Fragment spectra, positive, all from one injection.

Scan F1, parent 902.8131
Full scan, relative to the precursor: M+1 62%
Intense | 601.5176 [C39H69O4+] / 603.5323 [C39H71O4+] / 604.5363 / 605.5497 [C39H73O4+] / 902.8104 [C57H108NO6+ (precursor)]
Moderate | 265.2532 [C18H33O+] / 602.5217 / 606.5488 [C38H72NO4+] / 607.5569
Faint | 263.2370 [C18H31O+] / 575.5012 [C37H67O4+] / 629.5447 / 885.7938 [C57H105O6+ (loss of NH3)]
Call: Ion formula C57H108NO6+; adduct and structure open. Class: Glycerolipids. (p = 0.99). Elutes at 9.4 min. CE 20.

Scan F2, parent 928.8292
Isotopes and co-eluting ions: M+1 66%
Intense | 601.5160 [C39H69O4+] / 602.5181 / 629.5496 [C41H73O4+] / 630.5532 / 631.5668 [C41H75O4+] / 632.5673 / 928.8251 [C59H110NO6+ (precursor)]
Moderate | 263.2372 [C18H31O+] / 599.4914 / 599.5186 / 600.5051 / 603.5009 [C38H67O5+] / 603.5233 / 633.5667 [C40H75NO4+•] / 911.8036 [C59H107O6+ (loss of NH3)] / 912.8113
Call: Ion formula C59H110NO6+; adduct and structure open. Class: Glycerolipids. (p = 0.99). Elutes at 9.4 min. CE 20.

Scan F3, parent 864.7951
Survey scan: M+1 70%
Intense | 565.5238 / 577.5215 [C37H69O4+] / 578.5258 / 591.5134 / 591.5470 / 592.5360
Moderate | 125.1363 / 564.5076 / 566.5196 / 578.4941 [C36H66O5+•] / 579.5233 / 580.5580 / 591.5751 [C39H75O3+] / 593.5248 / 864.7993 [C54H106NO6+ (precursor)]
Faint | 109.1009 [C8H13+] / 253.2573 / 551.5134 / 563.4987 / 580.5300 / 591.4754 / 593.5554
Call: Lipid: TG 51:1 (C54H102O6, [M+NH4]+). Only the total of carbons and double bonds is known. Elutes at 9.4 min. CE 20.

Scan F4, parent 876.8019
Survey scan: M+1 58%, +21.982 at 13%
Intense | 575.4897 [C36H65NO4+•] / 577.5203 [C37H69O4+] / 578.5267 / 579.5329 [C37H71O4+] / 603.5334 [C39H71O4+]
Moderate | 137.1314 [C10H17+] / 149.1380 / 204.1909 / 265.2555 / 337.2731 [C21H37O3+] / 576.4833 / 576.5074 / 578.4657 / 579.5656 / 580.4718 / 580.5282 [C36H70NO4+] / 604.5122 / 604.5532 [C35H74NO6+] / 822.7518 [C51H100NO6+ (loss of C4H6)] / 876.7989 [C55H106NO6+ (precursor)]
Faint | 575.5456 / 605.5265
Call: Ion formula C55H106NO6+; adduct and structure open. Class: Glycerolipids. (p = 0.94). Elutes at 9.4 min. CE 20.

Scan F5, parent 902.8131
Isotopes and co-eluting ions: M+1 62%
Intense | 601.5172 [C39H69O4+] / 603.5326 [C39H71O4+] / 604.5349 / 605.5492 [C39H73O4+] / 902.8115 [C57H108NO6+ (precursor)]
Moderate | 263.2400 / 265.2580 / 602.5225 / 606.5533 / 607.5643 [C39H75O4+] / 629.5589
Faint | 109.1039 / 122.0918 / 573.4948 / 602.4775 / 885.7885 [C57H105O6+ (loss of NH3)]
Call: Level 3: TG 54:3 | C57H104O6 | [M+NH4]+. Sum composition; the individual chains are not resolved. Elutes at 9.4 min. CE 20.

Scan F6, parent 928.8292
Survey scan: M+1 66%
Intense | 599.4999 [C39H67O4+] / 601.5139 / 629.5508 [C41H73O4+] / 631.5653 [C41H75O4+] / 632.5669 / 928.8249 [C59H110NO6+ (precursor)]
Moderate | 263.2378 [C18H31O+] / 600.4977 [C38H66NO4+] / 600.5263 / 602.5203 / 603.5199 / 630.5544 / 633.5732 / 911.8014 [C59H107O6+ (loss of NH3)] / 912.7980 [C58H106NO6+ (loss of CH4)]
Faint | 109.1007 [C8H13+] / 245.2200 / 599.5333 / 913.8079
Call: triacylglycerol; TG 56:4; C59H106O6; [M+NH4]+. Sum composition; the individual chains are not resolved. Elutes at 9.4 min. CE 20.

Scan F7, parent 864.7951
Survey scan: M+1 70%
Intense | 565.5164 [C36H69O4+] / 566.5123 [C35H68NO4+] / 577.5173 [C37H69O4+] / 578.5294 / 591.5334 [C38H71O4+] / 592.5445
Moderate | 167.1362 / 265.2554 / 563.5134 / 565.5518 [C37H73O3+] / 566.5655 / 579.5190 / 591.3109 / 592.5190
Faint | 109.1028 / 135.1146 / 139.1494 [C10H19+] / 151.1464 / 253.2477 / 567.5173 / 593.5513 [C38H73O4+]
Call: Ion formula C54H106NO6+; adduct and structure open. Class: Glycerolipids. (p = 0.99). Elutes at 9.4 min. CE 20.

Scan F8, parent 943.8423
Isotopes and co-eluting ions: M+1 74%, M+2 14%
Intense | 283.3008 [C19H39O+] / 534.3738 / 575.5550 [C37H71N2O2+] / 601.5030 [C38H67NO4+•] / 605.5493 / 643.4946 / 644.5510 [C40H72N2O4+•]
Moderate | 116.1024 / 129.1087 / 489.4951 / 598.4902 / 603.5394 [C39H71O4+] / 803.4330
Call: Ion formula C59H111N2O6+; adduct and structure open. This ion alone may not settle the call. (p = 0.95). Elutes at 9.4 min. CE 20.

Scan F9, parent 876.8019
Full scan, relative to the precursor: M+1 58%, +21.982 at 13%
Intense | 577.5085 [C36H67NO4+•] / 603.5289
Moderate | 313.2693 / 575.4802 / 576.5051 / 578.5173 [C36H68NO4+] / 578.5493 [C37H72NO3+] / 579.5339 [C37H71O4+] / 580.5397 / 604.5311 / 605.5375 / 876.8016 [C55H106NO6+ (precursor)]
Faint | 319.2724 / 550.6118
Call: Ion formula C55H106NO6+; adduct and structure open. Class: Glycerolipids. (p = 0.91). Elutes at 9.4 min. CE 20.

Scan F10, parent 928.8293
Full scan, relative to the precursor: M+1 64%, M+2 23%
Intense | 599.5040 [C39H67O4+] / 629.5500 [C41H73O4+] / 631.5622 [C41H75O4+] / 632.5679 / 928.8286 [C59H110NO6+ (precursor)]
Moderate | 263.2378 [C18H31O+] / 600.5069 / 601.4940 / 601.5161 [C39H69O4+] / 602.5173 / 630.5558 / 633.5700 / 911.8066 [C59H107O6+ (loss of NH3)] / 912.8071 [C58H106NO6+ (loss of CH4)]
Faint | 123.1172 / 245.2289 / 602.5419
Call: Level 3: TG 56:4 | C59H106O6 | [M+NH4]+. Sum composition; the individual chains are not resolved. Elutes at 9.4 min. CE 20.

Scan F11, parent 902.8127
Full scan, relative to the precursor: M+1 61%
Intense | 601.5154 [C39H69O4+] / 603.5333 [C39H71O4+] / 604.5369 / 605.5446 / 902.8131 [C57H108NO6+ (precursor)]
Moderate | 573.4945 / 574.4861 [C36H64NO4+] / 575.4963 / 602.5234 [C39H70O4+•] / 604.5070 [C38H68O5+•] / 606.5497 / 607.5607 / 608.5579 [C38H74NO4+] / 629.5248 / 629.5544 [C41H73O4+] / 630.5495 [C40H72NO4+] / 885.7821
Faint | 109.1014 [C8H13+] / 317.2397 / 339.2885 / 573.4691 / 886.7880 [C56H104NO6+ (loss of CH4)]
Call: Ion formula C57H108NO6+; adduct and structure open. Class: Glycerolipids. (p = 0.99). Elutes at 9.4 min. CE 20.

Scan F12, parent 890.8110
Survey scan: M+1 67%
Intense | 591.5365 [C38H71O4+] / 592.5391 / 603.5292
Moderate | 141.1175 / 577.5184 [C37H69O4+] / 603.5540 [C36H75O6+] / 604.5412 [C39H72O4+•] / 606.3254 / 617.5425 / 890.8145 [C56H108NO6+ (precursor)]
Faint | 265.2536 [C18H33O+] / 593.5307 / 593.5620 / 605.5497
Call: Lipid: TG 53:2 (C56H104O6, [M+NH4]+). Elutes at 9.4 min. CE 20.

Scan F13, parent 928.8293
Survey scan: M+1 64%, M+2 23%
Intense | 599.5030 [C39H67O4+] / 631.5637 [C41H75O4+] / 632.5668 / 928.8302 [C59H110NO6+ (precursor)]
Moderate | 263.2372 [C18H31O+] / 600.5060 / 601.5154 [C39H69O4+] / 602.5244 / 629.5467 [C41H73O4+] / 630.5511 / 633.5732 [C40H75NO4+•] / 911.8057 [C59H107O6+ (loss of NH3)] / 912.8138 [C59H108O6+•]
Faint | 603.5334 / 913.8049
Call: Lipid: TG 56:4 (C59H106O6, [M+NH4]+). Elutes at 9.4 min. CE 20.

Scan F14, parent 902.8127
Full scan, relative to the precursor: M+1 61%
Intense | 601.5128 / 603.5070 / 603.5349 [C39H71O4+] / 604.5395 [C39H72O4+•] / 605.5450 / 606.5536 / 629.5518 [C41H73O4+] / 902.8170 [C57H108NO6+ (precursor)]
Moderate | 139.1051 / 261.2253 / 573.4786 [C36H63NO4+•] / 573.5089 [C34H69O6+] / 574.4964 / 602.5121 [C38H68NO4+] / 602.5430 / 607.5461 / 607.5722 / 608.5765 / 630.5453 [C40H72NO4+] / 631.5491 [C40H73NO4+•] / 867.8028 / 885.7784
Call: Ion formula C57H108NO6+; adduct and structure open. Class: Glycerolipids. (p = 0.99). Elutes at 9.4 min. CE 20.

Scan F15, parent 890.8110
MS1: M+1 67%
Intense | 591.5310 [C38H71O4+] / 591.5505 / 592.5403 / 603.5352 [C39H71O4+]
Moderate | 265.2462 / 593.5281 / 604.5397 / 617.5458 [C40H73O4+] / 890.8182 [C56H108NO6+ (precursor)]
Faint | 109.1067 / 339.2916 / 577.5091 / 593.5586 / 606.5493
Call: triacylglycerol; TG 53:2; C56H104O6; [M+NH4]+. Only the total of carbons and double bonds is known. Elutes at 9.5 min. CE 20.

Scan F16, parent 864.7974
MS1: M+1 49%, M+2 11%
Intense | 565.5182 [C36H69O4+] / 577.5137 / 578.5314 / 591.5350 [C38H71O4+] / 592.5405
Moderate | 149.1311 / 265.2495 / 564.5027 [C35H66NO4+] / 566.5060 / 566.5298
Faint | 109.1012 / 247.2189 / 529.9832 / 565.4236 / 655.7975
Call: Level 3: TG 51:1 | C54H102O6 | [M+NH4]+. Elutes at 9.5 min. CE 20.

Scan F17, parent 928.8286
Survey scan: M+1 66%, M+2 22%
Intense | 599.5018 [C39H67O4+] / 631.5647 [C41H75O4+] / 632.5663 / 928.8280 [C59H110NO6+ (precursor)]
Moderate | 263.2376 [C18H31O+] / 600.5046 / 601.5118 / 629.5528 [C41H73O4+] / 633.5699 / 911.7968 / 912.8090
Faint | 109.1016 [C8H13+] / 149.1411 / 369.3388 / 602.5214 / 630.5554
Call: Lipid: TG 56:4 (C59H106O6, [M+NH4]+). Sum composition; the individual chains are not resolved. Elutes at 9.5 min. CE 20.

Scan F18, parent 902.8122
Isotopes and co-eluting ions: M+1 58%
Intense | 573.4886 [C37H65O4+] / 601.5225 [C39H69O4+] / 603.5323 [C39H71O4+] / 605.5436 / 607.5603 / 629.5479 [C41H73O4+] / 902.8057
Moderate | 246.1678 / 261.2161 / 574.4566 / 574.4918 / 602.5193 / 603.5722 [C40H75O3+] / 604.5308 [C38H70NO4+] / 604.5580 / 605.0995 / 606.4672 / 608.5657 [C38H74NO4+] / 609.5728 / 610.5079 [C36H68NO6+] / 630.5513 / 631.5490
Call: The ion is best explained as C57H108NO6+. Elutes at 9.5 min. CE 20.

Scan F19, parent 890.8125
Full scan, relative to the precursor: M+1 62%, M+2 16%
Intense | 591.5358 [C38H71O4+] / 592.5390 / 603.5345 [C39H71O4+]
Moderate | 165.1703 / 265.2495 / 577.5236 [C37H69O4+] / 593.5467 [C38H73O4+] / 604.5274 [C38H70NO4+] / 605.5576 / 617.5604
Faint | 121.1010 / 135.1128 / 139.1475 / 604.1029 / 618.5586
Call: Ion formula C56H108NO6+; adduct and structure open. Class: Glycerolipids. (p = 0.99). Elutes at 9.5 min. CE 20.

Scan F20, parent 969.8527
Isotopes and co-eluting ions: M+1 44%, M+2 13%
Intense | 307.0286 / 317.2420 [C16H33N2O4+] / 348.2822 [C26H36+•] / 631.5685 [C41H75O4+]
Moderate | 778.5591 / 912.8108 / 928.8229 [C58H108N2O6+•]
Call: Ion formula C61H113N2O6+; adduct and structure open. This ion alone may not settle the call. (p = 0.97). Elutes at 9.5 min. CE 20.

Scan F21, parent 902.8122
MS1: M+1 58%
Intense | 573.4910 [C37H65O4+] / 603.5320 [C39H71O4+] / 604.5317 [C38H70NO4+] / 605.5368 [C38H71NO4+•] / 629.5511 [C41H73O4+] / 902.8021
Moderate | 261.2177 / 573.4672 / 574.4178 / 574.4927 [C37H66O4+•] / 601.4926 / 601.5258 / 602.4911 [C38H66O5+•] / 602.5264 / 604.5697 [C39H74NO3+] / 604.6647 / 606.5554 / 607.5477 / 607.5727 / 608.5596 [C38H74NO4+] / 630.5367 / 630.5668 [C37H76NO6+]
Call: Ion formula C57H108NO6+; adduct and structure open. Class: Glycerolipids. (p = 0.96). Elutes at 9.5 min. CE 20.

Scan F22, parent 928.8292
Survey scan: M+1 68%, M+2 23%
Intense | 599.5011 [C39H67O4+] / 631.5647 [C41H75O4+] / 632.5675 / 928.8276 [C59H110NO6+ (precursor)]
Moderate | 263.2371 [C18H31O+] / 600.5030 / 601.5120 / 629.5505 [C41H73O4+] / 633.5749 / 911.7859 / 911.8177 / 912.8091
Faint | 109.1011 / 123.1174 / 261.2216 / 369.3324 / 630.5587 / 634.5717 / 913.8092
Call: Ion formula C59H110NO6+; adduct and structure open. Class: Glycerolipids. (p = 0.98). Elutes at 9.5 min. CE 20.

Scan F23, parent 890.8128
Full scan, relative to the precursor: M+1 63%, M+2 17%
Intense | 591.5305 [C38H71O4+] / 592.5283 [C37H70NO4+] / 603.5212 [C38H69NO4+•]
Moderate | 263.2433 / 265.2566 / 575.4989 / 577.4709 [C35H63NO5+•] / 577.5203 [C37H69O4+] / 590.5320 [C34H72NO6+] / 593.5368 / 593.5588 / 603.5444 / 604.5302 [C38H70NO4+] / 617.5558
Faint | 109.1029 / 135.1182 / 263.2331 / 589.5022 / 589.5273 / 595.2043 / 603.5928 / 604.5724
Call: Ion formula C56H108NO6+; adduct and structure open. Class: Glycerolipids. (p = 0.98). Elutes at 9.5 min. CE 20.

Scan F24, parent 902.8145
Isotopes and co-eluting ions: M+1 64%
Intense | 573.4889 [C37H65O4+] / 603.5322 [C39H71O4+] / 604.5386 [C39H72O4+•] / 607.5687 [C39H75O4+] / 629.5522 [C41H73O4+] / 630.5521 / 902.8091 [C57H108NO6+ (precursor)]
Moderate | 123.1156 [C9H15+] / 162.0995 / 261.2244 / 263.2412 / 573.4662 / 574.4778 / 574.5024 [C33H68NO6+] / 601.5140 / 602.5206 / 603.5704 [C40H75O3+] / 605.5366 / 608.5430 / 608.5839 / 609.5652 / 631.5759
Call: Formula only (level 4): ion C57H108NO6+; adduct uncertain. Elutes at 9.5 min. CE 20.

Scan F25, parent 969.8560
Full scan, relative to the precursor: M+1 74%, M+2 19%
Intense | 151.1478 [C11H19+] / 345.0464 / 353.3542 [C22H45N2O+] / 429.3753 [C29H49O2+] / 578.5347 / 831.5067 / 893.8173 [C59H107NO4+•] / 911.8438 [C60H111O5+ (loss of CH2N2O)]
Call: Ion formula C61H113N2O6+; adduct and structure open. This ion alone may not settle the call. (p = 0.97). Elutes at 9.5 min. CE 20.

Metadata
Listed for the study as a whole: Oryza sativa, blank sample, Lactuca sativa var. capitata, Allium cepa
Mass spectrometer: Waters Xevo G2 Q-Tof
This injection: biomaterial provider: NARO Genebank; cultivar: Kasalath; bio material: MAFF:JP205306; tissue: caryopsis; organism: Oryza sativa
Study: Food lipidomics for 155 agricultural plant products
